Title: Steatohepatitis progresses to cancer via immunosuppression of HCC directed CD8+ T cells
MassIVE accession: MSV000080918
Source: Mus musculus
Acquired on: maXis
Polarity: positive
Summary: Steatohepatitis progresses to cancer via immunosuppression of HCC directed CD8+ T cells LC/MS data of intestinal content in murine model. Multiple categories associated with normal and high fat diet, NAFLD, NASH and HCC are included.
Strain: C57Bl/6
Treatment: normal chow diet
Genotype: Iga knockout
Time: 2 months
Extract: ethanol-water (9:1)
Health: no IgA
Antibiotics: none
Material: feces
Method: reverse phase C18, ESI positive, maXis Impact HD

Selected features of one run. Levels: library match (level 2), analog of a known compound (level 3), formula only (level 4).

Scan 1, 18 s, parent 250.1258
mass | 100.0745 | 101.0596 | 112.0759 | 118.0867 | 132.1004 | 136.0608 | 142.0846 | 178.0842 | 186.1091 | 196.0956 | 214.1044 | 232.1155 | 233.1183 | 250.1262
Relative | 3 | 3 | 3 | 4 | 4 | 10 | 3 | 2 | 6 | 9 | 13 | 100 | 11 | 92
ann | C5H10NO+ | - | C6H10NO+ | - | - | - | C7H12NO2+ | - | - | C10H14NO3+ | C10H16NO4+ | C10H18NO5+ | - | precursor
Call: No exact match. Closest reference: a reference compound, CCNC(C=O)C(O)C(O)C(O)CO ([M+H]+ 208.1179), shifted by +42.0106 (+C2H2O). Formula C10H19NO6, [M+H]+. The link is tentative.

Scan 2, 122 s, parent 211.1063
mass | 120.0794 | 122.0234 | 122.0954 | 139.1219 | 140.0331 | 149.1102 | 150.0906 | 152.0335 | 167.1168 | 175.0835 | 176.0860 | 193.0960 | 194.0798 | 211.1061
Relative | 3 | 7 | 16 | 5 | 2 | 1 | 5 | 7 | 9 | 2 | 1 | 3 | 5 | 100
ann | C8H10N+ | C6H4NO2+ | C8H12N+ | C8H15N2+ | C6H6NO3+ | - | C9H12NO+ | C7H6NO3+ | C9H15N2O+ | - | - | C10H13N2O2+ | C10H12NO3+ | precursor
Call: Ion formula C10H15N2O3+; adduct and structure open. Confidence 1.00.

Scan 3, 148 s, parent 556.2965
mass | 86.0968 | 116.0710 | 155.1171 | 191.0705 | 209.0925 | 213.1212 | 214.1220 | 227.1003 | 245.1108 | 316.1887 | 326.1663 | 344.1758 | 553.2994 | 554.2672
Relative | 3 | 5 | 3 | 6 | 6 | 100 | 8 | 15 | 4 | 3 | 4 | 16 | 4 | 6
ann | - | C5H10NO2+ | - | C11H11O3+ | C10H13N2O3+ | C10H17N2O3+ | - | C10H15N2O4+ | C10H17N2O5+ | - | - | C10H26N5O8+ | - | -
Call: Ion C25H42N5O9+, likely [M+H]+ of C25H41N5O9; structure open. Confidence 0.94.
Chance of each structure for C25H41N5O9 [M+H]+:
- 0.21 CC(=O)NC(C(=O)NC(C(=O)NC(C(=O)N1CCCC1C(=O)N1CCCC1C(=O)O)C(C)C)C(C)O)C(C)O (in silico)
- 0.79 other

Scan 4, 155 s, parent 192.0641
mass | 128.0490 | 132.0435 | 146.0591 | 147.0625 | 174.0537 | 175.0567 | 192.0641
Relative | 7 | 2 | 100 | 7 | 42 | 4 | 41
ann | C9H6N+ | - | C9H8NO+ | - | C10H8NO2+ | - | precursor
Call: Ion formula C10H10NO3+; adduct and structure open. Class: Indoles and derivatives. Confidence 1.00.

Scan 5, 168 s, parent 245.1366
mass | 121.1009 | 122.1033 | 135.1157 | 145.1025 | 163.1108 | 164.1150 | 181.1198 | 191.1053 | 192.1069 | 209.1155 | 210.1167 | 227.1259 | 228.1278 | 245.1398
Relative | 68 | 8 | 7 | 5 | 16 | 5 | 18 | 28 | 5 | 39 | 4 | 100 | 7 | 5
ann | C9H13+ | - | C10H15+ | - | C11H15O+ | - | C11H17O2+ | C12H15O2+ | - | C12H17O3+ | - | C12H19O4+ | - | precursor
Call: Ion C12H21O5+, likely [M+H]+ of C12H20O5; structure open. Confidence 0.96.

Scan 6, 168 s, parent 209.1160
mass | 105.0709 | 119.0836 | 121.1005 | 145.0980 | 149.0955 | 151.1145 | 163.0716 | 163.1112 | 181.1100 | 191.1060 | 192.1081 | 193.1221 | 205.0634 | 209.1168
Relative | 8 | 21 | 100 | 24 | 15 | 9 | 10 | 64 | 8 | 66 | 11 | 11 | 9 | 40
ann | C8H9+ | C9H11+ | C9H13+ | - | C10H13O+ | - | - | C11H15O+ | - | C12H15O2+ | - | - | - | precursor
Call: Ion formula C12H17O3+; adduct and structure open. Confidence 1.00.

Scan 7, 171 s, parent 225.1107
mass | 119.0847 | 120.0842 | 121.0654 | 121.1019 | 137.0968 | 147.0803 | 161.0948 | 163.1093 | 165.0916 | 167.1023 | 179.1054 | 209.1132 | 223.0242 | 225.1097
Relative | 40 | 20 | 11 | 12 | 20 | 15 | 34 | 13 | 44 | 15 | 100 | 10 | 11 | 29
ann | C9H11+ | - | C8H9O+ | C9H13+ | C9H13O+ | C10H11O+ | C11H13O+ | C11H15O+ | C10H13O2+ | - | C11H15O2+ | - | - | precursor
Call: Ion formula C12H17O4+; adduct and structure open. Confidence 0.94.

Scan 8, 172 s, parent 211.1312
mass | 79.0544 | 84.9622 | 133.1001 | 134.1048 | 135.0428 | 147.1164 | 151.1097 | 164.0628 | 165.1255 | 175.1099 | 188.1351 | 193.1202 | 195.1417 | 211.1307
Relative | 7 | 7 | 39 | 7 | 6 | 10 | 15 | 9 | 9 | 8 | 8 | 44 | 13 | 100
ann | C6H7+ | - | C10H13+ | - | - | C11H15+ | C10H15O+ | - | C11H17O+ | C12H15O+ | - | C12H17O2+ | - | precursor
Call: Ion formula C12H19O3+; adduct and structure open. Confidence 0.99.

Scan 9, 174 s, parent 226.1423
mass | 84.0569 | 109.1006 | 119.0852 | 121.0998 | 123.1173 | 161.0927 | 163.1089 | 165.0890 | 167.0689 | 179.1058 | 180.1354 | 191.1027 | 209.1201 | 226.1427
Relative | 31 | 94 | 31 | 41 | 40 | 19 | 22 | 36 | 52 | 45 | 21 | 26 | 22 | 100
ann | - | C8H13+ | C9H11+ | C9H13+ | C9H15+ | - | - | C10H13O2+ | C9H11O3+ | C11H15O2+ | - | - | - | precursor
Call: Ion formula C12H20NO3+; adduct and structure open. Confidence 0.94.

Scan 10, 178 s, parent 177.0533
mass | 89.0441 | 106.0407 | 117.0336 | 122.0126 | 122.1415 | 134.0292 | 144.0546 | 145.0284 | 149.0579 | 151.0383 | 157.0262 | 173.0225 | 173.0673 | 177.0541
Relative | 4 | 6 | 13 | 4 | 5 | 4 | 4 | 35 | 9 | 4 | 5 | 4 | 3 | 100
ann | - | - | C8H5O+ | - | - | - | - | C9H5O2+ | C9H9O2+ | C8H7O3+ | - | - | - | precursor
Call: Ion C10H9O3+, likely [M+H]+ of C10H8O3; structure open. Confidence 0.90.

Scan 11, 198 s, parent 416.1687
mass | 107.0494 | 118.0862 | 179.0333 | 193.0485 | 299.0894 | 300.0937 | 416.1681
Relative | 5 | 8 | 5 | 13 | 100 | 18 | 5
ann | C7H7O+ | C5H12NO2+ | C9H7O4+ | C10H9O4+ | C17H15O5+ | - | precursor
Call: Ion formula C22H26NO7+; adduct and structure open. Confidence 0.90.

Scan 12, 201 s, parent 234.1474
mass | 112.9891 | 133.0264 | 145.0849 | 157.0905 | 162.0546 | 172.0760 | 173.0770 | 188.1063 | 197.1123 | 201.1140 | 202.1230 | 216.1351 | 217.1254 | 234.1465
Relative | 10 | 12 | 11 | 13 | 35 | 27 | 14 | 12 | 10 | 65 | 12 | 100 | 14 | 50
ann | - | C8H5O2+ | - | - | C9H8NO2+ | C11H10NO+ | - | C12H14NO+ | - | - | C13H16NO+ | C14H18NO+ | - | precursor
Call: Ion formula C14H20NO2+; adduct and structure open. Confidence 0.98.

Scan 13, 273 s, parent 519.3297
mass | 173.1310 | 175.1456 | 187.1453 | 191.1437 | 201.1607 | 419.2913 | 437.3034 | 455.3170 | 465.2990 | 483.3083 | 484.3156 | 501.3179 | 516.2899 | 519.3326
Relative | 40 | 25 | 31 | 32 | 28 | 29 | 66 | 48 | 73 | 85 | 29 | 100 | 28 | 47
ann | C13H17+ | C13H19+ | C14H19+ | C13H19O+ | C15H21+ | C29H39O2+ | C29H41O3+ | C29H43O4+ | C30H41O4+ | C30H43O5+ | - | C30H45O6+ | - | precursor
Call: Ion formula C30H47O7+; adduct and structure open. Confidence 1.00.

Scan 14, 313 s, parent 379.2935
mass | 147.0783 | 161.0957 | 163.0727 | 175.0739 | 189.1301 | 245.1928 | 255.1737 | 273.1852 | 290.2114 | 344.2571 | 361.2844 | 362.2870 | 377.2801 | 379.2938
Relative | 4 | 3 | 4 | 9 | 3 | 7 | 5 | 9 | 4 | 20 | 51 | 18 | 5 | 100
ann | C10H11O+ | C11H13O+ | - | C11H11O2+ | - | - | - | - | C18H28NO2+ | C22H34NO2+ | C22H37N2O2+ | - | - | precursor
Call: Ion C22H39N2O3+, likely [M+H]+ of C22H38N2O3; structure open. Confidence 0.77.

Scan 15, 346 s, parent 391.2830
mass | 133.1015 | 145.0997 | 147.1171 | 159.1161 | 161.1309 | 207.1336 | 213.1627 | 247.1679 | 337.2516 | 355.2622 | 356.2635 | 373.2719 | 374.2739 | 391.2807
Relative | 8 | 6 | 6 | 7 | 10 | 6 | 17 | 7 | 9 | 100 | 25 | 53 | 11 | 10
ann | C10H13+ | C11H13+ | C11H15+ | C12H15+ | C12H17+ | - | C16H21+ | C16H23O2+ | C24H33O+ | C24H35O2+ | - | C24H37O3+ | - | precursor
Call: Putatively cholic acid (C24H40O5, [M+H-H2O]+): C1CC(C(C)CCC(=O)O)C2(C)C(O)CC3C(C(O)CC4CC(O)CCC43C)C12 The spectrum does not separate it from CC(CCC(=O)O)C1CCC2(O)C3C(O)CC4CC(O)CCC4(C)C3CCC12C.

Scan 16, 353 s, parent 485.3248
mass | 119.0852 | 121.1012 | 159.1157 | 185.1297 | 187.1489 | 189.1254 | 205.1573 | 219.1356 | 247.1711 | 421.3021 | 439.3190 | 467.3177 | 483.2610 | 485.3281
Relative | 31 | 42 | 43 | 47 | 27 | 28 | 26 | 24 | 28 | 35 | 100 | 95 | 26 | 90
ann | C9H11+ | C9H13+ | C12H15+ | C14H17+ | C14H19+ | C13H17O+ | C14H21O+ | C14H19O2+ | - | - | C29H43O3+ | C30H43O4+ | - | precursor
Call: Ion formula C30H45O5+; adduct and structure open. Confidence 0.95.

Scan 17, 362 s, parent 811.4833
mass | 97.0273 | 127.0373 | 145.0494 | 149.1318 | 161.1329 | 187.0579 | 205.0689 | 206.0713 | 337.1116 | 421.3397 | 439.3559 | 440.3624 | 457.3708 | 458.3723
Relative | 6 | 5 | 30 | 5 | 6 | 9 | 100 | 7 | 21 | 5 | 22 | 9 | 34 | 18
ann | C5H5O2+ | C6H7O3+ | C6H9O4+ | C11H17+ | C12H17+ | C8H11O5+ | C8H13O6+ | - | C13H21O10+ | - | C30H47O2+ | - | - | -
Call: Ion C43H71O14+, likely [M+H]+ of C43H70O14; structure open. Class: Prenol lipids. Confidence 0.91.

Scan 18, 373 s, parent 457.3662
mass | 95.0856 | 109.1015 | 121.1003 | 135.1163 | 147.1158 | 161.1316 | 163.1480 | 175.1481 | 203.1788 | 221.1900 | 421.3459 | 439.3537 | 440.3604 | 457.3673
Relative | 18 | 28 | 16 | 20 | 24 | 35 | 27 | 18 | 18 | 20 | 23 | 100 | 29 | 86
ann | C7H11+ | C8H13+ | C9H13+ | C10H15+ | C11H15+ | C12H17+ | C12H19+ | C13H19+ | C15H23+ | C15H25O+ | - | C30H47O2+ | - | precursor
Call: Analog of Soyaspongenol C (CC1(C)C=CC2(C)CCC3(C)C(=CCC4C5(C)CCC(O)C(C)(CO)C5CCC43C)C2C1); mass difference +15.9949, +O. Ion C30H49O3+, neutral C30H48O3. Treat the relationship as a lead only.

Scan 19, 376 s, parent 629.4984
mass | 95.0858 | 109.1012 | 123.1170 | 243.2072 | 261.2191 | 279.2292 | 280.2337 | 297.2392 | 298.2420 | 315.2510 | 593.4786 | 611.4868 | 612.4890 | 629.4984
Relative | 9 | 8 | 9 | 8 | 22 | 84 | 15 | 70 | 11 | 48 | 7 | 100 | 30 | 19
ann | C7H11+ | C8H13+ | C9H15+ | C18H27+ | C18H29O+ | C18H31O2+ | - | C18H33O3+ | - | C18H35O4+ | C36H65O6+ | C36H67O7+ | - | precursor
Call: Ion formula C36H69O8+; adduct and structure open. Confidence 0.93.

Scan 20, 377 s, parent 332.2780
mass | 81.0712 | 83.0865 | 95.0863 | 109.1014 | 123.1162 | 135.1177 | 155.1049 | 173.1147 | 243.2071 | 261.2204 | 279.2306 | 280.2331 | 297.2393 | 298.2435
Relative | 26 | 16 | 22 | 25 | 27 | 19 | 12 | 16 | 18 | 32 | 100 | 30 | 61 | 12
ann | - | C6H11+ | C7H11+ | C8H13+ | C9H15+ | C10H15+ | C9H15O2+ | C9H17O3+ | C18H27+ | C18H29O+ | C18H31O2+ | - | C18H33O3+ | -
Call: Ion C18H38NO4+, likely [M+NH4]+ of C18H34O4; structure open. Confidence 0.96.

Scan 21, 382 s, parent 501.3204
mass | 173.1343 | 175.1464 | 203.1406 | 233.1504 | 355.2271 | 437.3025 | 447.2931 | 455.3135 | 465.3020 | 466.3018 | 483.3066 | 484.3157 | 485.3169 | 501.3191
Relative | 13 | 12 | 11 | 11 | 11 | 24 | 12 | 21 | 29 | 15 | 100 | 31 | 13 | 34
ann | - | C13H19+ | C14H19O+ | C15H21O2+ | C23H31O3+ | C29H41O3+ | - | C29H43O4+ | C30H41O4+ | - | C30H43O5+ | - | - | precursor
Call: Ion formula C30H45O6+; adduct and structure open. Confidence 1.00.

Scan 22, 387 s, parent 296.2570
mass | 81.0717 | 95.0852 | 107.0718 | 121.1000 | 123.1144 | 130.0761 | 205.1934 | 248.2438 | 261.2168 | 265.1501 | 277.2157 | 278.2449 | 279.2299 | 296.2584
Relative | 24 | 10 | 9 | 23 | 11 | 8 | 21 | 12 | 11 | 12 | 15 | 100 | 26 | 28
ann | - | C7H11+ | - | C9H13+ | - | - | C15H25+ | - | - | - | - | C18H32NO+ | C18H31O2+ | precursor
Call: Ion formula C18H34NO2+; adduct and structure open. Confidence 0.99.

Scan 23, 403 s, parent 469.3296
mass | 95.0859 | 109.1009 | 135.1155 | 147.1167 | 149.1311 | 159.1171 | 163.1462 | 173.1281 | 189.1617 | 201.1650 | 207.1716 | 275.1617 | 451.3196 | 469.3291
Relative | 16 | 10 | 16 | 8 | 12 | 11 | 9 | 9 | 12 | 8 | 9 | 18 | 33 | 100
ann | C7H11+ | C8H13+ | C10H15+ | C11H15+ | C11H17+ | C12H15+ | C12H19+ | - | C14H21+ | - | C14H23O+ | C17H23O3+ | C30H43O3+ | precursor
Call: Ion formula C30H45O4+; adduct and structure open. Confidence 1.00.

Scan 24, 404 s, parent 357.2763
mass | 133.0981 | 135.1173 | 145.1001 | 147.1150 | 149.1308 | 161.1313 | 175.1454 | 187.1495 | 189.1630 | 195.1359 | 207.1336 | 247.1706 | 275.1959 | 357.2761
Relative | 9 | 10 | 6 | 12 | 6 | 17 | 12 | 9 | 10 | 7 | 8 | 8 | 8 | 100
ann | - | C10H15+ | C11H13+ | C11H15+ | C11H17+ | C12H17+ | C13H19+ | - | C14H21+ | C12H19O2+ | - | - | - | precursor
Call: Ion formula C24H37O2+; adduct and structure open. Confidence 0.97.

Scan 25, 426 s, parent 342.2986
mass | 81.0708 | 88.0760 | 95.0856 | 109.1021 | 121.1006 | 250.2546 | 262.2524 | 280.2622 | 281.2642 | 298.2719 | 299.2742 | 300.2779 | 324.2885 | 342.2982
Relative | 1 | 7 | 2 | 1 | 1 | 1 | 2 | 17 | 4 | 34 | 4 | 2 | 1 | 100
ann | - | C4H10NO+ | C7H11+ | - | - | - | C18H32N+ | C18H34NO+ | - | C18H36NO2+ | - | - | C20H38NO2+ | precursor
Call: Ion formula C20H40NO3+; adduct and structure open. Confidence 0.99.

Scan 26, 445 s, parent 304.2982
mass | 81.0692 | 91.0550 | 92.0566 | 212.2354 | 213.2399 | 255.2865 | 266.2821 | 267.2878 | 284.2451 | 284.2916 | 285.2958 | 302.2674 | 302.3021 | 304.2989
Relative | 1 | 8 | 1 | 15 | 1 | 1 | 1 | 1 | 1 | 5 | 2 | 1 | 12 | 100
ann | - | C7H7+ | - | C14H30N+ | - | - | C18H36N+ | - | - | - | - | - | - | precursor
Call: Benzododecinium, CCCCCCCCCCCC[N+](C)(C)Cc1ccccc1 or a close isomer (C21H38N, [M]+). Confidence 0.99.
Chance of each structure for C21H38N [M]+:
- 0.99 Benzododecinium, CCCCCCCCCCCC[N+](C)(C)Cc1ccccc1
- 0.01 other

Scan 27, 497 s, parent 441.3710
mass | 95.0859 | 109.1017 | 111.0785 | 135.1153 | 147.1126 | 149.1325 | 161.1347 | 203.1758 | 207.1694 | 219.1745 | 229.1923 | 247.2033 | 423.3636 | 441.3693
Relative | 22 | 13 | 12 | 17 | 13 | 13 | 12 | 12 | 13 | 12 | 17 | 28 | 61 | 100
ann | C7H11+ | C8H13+ | C7H11O+ | C10H15+ | - | C11H17+ | - | - | - | C15H23O+ | C17H25+ | C17H27O+ | C30H47O+ | precursor
Call: Ion formula C30H49O2+; adduct and structure open. Confidence 1.00.
Chance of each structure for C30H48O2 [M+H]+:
- 0.07 Canophyllal, CC1C(=O)CCC2C1(C)CCC1C2(C)CCC2(C)C3CC(C)(C)CCC3(C=O)CCC12C
- 0.05 Soyaspongenol C, CC1(C)C=CC2(C)CCC3(C)C(=CCC4C5(C)CCC(O)C(C)(CO)C5CCC43C)C2C1
- 0.04 Karounidiol, CC1(CO)CCC2(C)CCC3(C)C4=CCC5C(C)(CCC(O)C5(C)C)C4=CCC3(C)C2C1
- 0.84 other

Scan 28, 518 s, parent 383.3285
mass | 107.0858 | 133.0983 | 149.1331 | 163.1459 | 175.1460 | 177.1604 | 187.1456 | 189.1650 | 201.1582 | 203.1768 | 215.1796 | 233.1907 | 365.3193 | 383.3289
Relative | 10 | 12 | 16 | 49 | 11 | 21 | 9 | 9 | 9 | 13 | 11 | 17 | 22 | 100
ann | C8H11+ | - | C11H17+ | C12H19+ | C13H19+ | - | C14H19+ | - | - | C15H23+ | C16H23+ | C16H25O+ | C27H41+ | precursor
Call: Ion formula C27H43O+; adduct and structure open. Confidence 1.00.

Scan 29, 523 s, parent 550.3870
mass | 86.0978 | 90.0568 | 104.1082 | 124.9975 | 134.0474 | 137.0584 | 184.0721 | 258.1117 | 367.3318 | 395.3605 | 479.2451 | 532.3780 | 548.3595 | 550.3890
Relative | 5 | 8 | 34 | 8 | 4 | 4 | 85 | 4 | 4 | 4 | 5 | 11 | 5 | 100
ann | - | - | - | C2H6O4P+ | - | C8H9O2+ | C5H15NO4P+ | - | C27H43+ | - | - | C28H55NO6P+ | - | precursor
Call: Lipid LPC 20:1 (C28H56NO7P, [M+H]+); chains and positions are not fixed. Confidence 0.91.

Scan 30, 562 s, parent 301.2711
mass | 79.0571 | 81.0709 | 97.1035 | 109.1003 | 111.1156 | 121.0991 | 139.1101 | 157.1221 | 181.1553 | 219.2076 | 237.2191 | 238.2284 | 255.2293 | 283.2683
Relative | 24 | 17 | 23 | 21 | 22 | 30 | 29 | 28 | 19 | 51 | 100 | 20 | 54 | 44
ann | - | C6H9+ | - | C8H13+ | C8H15+ | C9H13+ | C9H15O+ | C9H17O2+ | - | C16H27+ | C16H29O+ | - | C16H31O2+ | -
Call: Ion C18H37O3+, likely [M+H]+ of C18H36O3; structure open. Class: Fatty Acyls. Confidence 0.92.
Chance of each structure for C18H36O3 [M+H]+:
- 0.06 ethyl 10-hydroxyhexadecanoate, CCCCCCC(O)CCCCCCCCC(=O)OCC
- 0.05 ethyl 11-hydroxyhexadecanoate, CCCCCC(O)CCCCCCCCCC(=O)OCC
- 0.04 ethyl 16-hydroxyhexadecanoate, CCOC(=O)CCCCCCCCCCCCCCCO
- 0.85 other
